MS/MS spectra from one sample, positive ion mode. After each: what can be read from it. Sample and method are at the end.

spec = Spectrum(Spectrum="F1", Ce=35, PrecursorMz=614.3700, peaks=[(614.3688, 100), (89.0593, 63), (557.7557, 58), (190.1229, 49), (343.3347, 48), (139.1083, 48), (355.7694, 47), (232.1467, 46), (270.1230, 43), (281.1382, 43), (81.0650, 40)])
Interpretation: Not annotated. Elutes at 495 s.

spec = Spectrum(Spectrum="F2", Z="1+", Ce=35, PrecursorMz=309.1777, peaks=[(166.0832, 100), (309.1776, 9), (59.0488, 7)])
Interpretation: The ion is C14H26N2NaO4+. Another ion of the same compound would help confirm this. Elutes at 501 s.
Fragment ions: 309.1776 = C14H26N2NaO4+ precursor | 166.0832 = C7H13NNaO2+ | 59.0488 = C3H7O+

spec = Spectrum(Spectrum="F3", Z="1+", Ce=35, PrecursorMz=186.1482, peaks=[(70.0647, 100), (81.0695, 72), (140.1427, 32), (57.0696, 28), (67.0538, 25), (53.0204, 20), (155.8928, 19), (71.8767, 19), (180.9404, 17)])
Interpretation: The ion is C10H20NO2+. Elutes at 502 s.
Fragment ions: 140.1427 = C9H18N+ (loss of CH2O2) | 81.0695 = C6H9+ | 70.0647 = C4H8N+ | 67.0538 = C5H7+ | 57.0696 = C4H9+

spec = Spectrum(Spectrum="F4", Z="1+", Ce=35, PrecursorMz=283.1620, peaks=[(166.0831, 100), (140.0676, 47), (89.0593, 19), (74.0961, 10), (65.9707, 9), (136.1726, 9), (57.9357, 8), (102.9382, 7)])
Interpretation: The ion is C12H24N2NaO4+. Another ion of the same compound would help confirm this. Elutes at 506 s.
Fragment ions: 166.0831 = C7H13NNaO2+ | 140.0676 = C5H11NNaO2+ | 89.0593 = C4H9O2+ | 74.0961 = C4H12N+

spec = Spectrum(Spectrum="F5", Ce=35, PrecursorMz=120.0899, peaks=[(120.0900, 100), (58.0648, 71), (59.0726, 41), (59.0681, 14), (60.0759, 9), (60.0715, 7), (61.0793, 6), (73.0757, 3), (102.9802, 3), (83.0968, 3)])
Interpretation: No confident match or formula. Elutes at 507 s.

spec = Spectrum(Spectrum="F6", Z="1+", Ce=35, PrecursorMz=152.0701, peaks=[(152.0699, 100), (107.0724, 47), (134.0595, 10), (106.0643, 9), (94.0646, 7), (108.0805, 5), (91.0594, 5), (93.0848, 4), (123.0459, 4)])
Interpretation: The ion is C8H10NO2+. Elutes at 509 s.
Fragment ions: 152.0699 = C8H10NO2+ precursor | 134.0595 = C8H8NO+ (loss of H2O) | 108.0805 = C7H10N+ (loss of CO2) | 107.0724 = C7H9N+• | 106.0643 = C7H8N+ (loss of CH2O2) | 94.0646 = C6H8N+ (loss of C2H2O2)

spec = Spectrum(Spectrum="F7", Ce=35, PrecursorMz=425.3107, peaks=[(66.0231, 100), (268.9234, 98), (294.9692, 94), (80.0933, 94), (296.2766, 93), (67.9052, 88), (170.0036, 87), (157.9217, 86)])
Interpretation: Not annotated. Elutes at 510 s.

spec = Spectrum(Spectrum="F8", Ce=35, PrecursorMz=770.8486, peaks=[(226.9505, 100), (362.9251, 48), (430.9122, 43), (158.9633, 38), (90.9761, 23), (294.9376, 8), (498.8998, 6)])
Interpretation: Not annotated. Elutes at 540 s.

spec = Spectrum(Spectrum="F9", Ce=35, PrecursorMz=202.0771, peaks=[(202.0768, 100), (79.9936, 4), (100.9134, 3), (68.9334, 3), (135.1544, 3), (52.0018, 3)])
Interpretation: Unassigned. Elutes at 544 s.

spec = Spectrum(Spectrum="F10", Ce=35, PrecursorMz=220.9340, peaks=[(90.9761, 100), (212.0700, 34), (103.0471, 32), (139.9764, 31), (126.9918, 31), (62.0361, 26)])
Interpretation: No annotation. Elutes at 548 s.

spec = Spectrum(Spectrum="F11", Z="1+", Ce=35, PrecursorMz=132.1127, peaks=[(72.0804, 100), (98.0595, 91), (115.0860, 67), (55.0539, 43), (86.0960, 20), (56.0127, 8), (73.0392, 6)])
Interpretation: The ion is C5H14N3O+. Likely class: Carboximidic acids and derivatives. Elutes at 549 s.
Fragment ions: 115.0860 = C5H11N2O+ (loss of NH3) | 73.0392 = C2H5N2O+ (loss of C3H9N) | 72.0804 = C4H10N+ (loss of CH4N2O) | 56.0127 = C2H2NO+ (loss of C3H12N2) | 55.0539 = C4H7+ (loss of CH7N3O)

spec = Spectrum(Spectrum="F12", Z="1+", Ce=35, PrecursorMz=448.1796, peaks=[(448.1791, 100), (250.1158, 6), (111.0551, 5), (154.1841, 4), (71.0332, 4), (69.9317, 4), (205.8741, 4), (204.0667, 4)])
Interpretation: No confident match or formula. Elutes at 553 s.

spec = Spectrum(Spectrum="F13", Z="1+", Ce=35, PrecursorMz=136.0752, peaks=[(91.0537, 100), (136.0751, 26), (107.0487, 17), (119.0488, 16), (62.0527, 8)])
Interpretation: The ion is C8H10NO+. May be an in-source fragment. Elutes at 554 s.
Fragment ions: 136.0751 = C8H10NO+ precursor | 119.0488 = C8H7O+ (loss of NH3) | 107.0487 = C7H7O+ (loss of CH3N) | 91.0537 = C7H7+ (loss of CH3NO)

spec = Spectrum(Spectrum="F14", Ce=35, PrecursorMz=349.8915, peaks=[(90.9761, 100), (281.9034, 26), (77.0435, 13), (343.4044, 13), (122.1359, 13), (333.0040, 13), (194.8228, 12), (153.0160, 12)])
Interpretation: No confident match or formula. Elutes at 574 s.

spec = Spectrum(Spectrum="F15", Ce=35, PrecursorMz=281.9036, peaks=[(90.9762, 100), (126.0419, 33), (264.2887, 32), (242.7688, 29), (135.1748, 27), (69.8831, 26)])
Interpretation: Not annotated. Elutes at 583 s.

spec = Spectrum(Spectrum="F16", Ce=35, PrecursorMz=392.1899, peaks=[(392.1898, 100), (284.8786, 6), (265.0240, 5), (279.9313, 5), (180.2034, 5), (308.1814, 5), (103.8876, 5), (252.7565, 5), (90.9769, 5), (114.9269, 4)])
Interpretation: Unassigned. Elutes at 599 s.

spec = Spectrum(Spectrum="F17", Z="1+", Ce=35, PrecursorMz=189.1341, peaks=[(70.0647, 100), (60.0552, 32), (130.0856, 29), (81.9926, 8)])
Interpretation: Likely formula C7H16N4O2 ([M+H]+, ion C7H17N4O2+). Likely class: Carboxylic acids and derivatives. Elutes at 611 s.
Fragment ions: 130.0856 = C6H12NO2+ (loss of CH5N3) | 81.9926 = C3NO2+ | 70.0647 = C4H8N+
Ranked candidates for C7H16N4O2 [M+H]+: Arginine methyl ester, COC(=O)C(N)CCCN=C(N)N, p=0.23 | other, p=0.77

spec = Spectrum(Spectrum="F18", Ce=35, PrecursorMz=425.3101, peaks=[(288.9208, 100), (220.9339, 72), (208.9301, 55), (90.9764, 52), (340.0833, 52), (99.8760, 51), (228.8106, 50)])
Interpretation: No annotation. Elutes at 614 s.

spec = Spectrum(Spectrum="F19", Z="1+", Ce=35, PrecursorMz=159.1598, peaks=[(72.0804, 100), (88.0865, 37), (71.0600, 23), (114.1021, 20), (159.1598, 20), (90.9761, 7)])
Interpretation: Likely formula C7H18N4 ([M+H]+, ion C7H19N4+). Likely class: Organonitrogen compounds. Elutes at 614 s.
Fragment ions: 159.1598 = C7H19N4+ precursor | 114.1021 = C5H12N3+ (loss of C2H7N) | 88.0865 = C3H10N3+ (loss of C4H9N) | 72.0804 = C4H10N+ (loss of C3H9N3) | 71.0600 = C3H7N2+ (loss of C4H12N2)
Ranked candidates for C7H18N4 [M+H]+: CN(C)C(=N)NCCCCN (in silico), p=0.20 | CCNC(=N)NCCCCN, p=0.07 | other, p=0.73

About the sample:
Source: Homo sapiens
Acquired on: Obitrap ID-X Tribrid
Study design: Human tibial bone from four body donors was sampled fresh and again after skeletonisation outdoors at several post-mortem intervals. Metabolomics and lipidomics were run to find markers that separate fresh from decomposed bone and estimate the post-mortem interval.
Decomposition stage: Skeletonised
Method: HILIC, positive ESI, metabolomics
Material: tibial bone
Time: 872 days post-mortem
Clinical group: deceased body donor
Dataset: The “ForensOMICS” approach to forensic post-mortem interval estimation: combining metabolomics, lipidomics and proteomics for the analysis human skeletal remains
